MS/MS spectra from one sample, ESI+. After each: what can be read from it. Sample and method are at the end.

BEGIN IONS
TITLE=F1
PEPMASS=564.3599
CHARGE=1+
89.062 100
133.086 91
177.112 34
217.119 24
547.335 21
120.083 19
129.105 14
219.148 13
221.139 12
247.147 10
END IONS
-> Assigned ions: 177.112 C8H17O4+, 133.086 C6H13O3+, 89.062 C4H9O2+. Composition C24H54NO13+; not identified further. Class: Organooxygen compounds. (p = 1.00). Retention time: 197 s.

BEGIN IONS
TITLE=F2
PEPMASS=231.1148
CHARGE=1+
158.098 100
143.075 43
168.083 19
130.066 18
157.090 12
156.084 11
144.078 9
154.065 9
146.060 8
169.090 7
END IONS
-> Assigned ions: 168.083 C12H10N+, 158.098 C11H12N+, 154.065 C11H8N+, 130.066 C9H8N+. Tetrahydroharman-3-carboxylic acid, C13H14N2O2, [M+H]+, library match (level 2). SMILES c1ccc2c3c([nH]c2c1)C(C)NC(C(=O)O)C3. Retention time: 134 s.

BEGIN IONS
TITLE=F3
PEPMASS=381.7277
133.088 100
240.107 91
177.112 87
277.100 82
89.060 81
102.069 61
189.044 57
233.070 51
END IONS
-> Not annotated. Retention time: 215 s.

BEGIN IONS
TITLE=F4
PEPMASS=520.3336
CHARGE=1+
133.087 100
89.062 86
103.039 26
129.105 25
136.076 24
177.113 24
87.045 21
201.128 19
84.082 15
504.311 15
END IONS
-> Composition C22H50NO12+; not identified further. Class: Organooxygen compounds. (p = 0.98). Retention time: 192 s.

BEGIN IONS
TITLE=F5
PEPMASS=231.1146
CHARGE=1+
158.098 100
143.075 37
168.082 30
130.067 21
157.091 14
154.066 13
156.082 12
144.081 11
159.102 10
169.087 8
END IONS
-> Losses: C2H5NO2 (glycine) to 156.082. Marker ions: 130.067 indolylmethyl (quinolinium). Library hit: Tetrahydroharman-3-carboxylic acid; C13H14N2O2; [M+H]+; CC1NC(C(=O)O)Cc2c1[nH]c1ccccc21. Retention time: 99 s.

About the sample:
Species: Homo sapiens
Instrument: maXis
Preparation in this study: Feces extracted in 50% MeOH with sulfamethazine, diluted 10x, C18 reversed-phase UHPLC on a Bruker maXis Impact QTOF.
Treatment: no buffer
Material: feces
Clinical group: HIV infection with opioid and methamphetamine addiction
Method: C18 RP-UHPLC, Bruker maXis Impact
Extract: 50% methanol
Project: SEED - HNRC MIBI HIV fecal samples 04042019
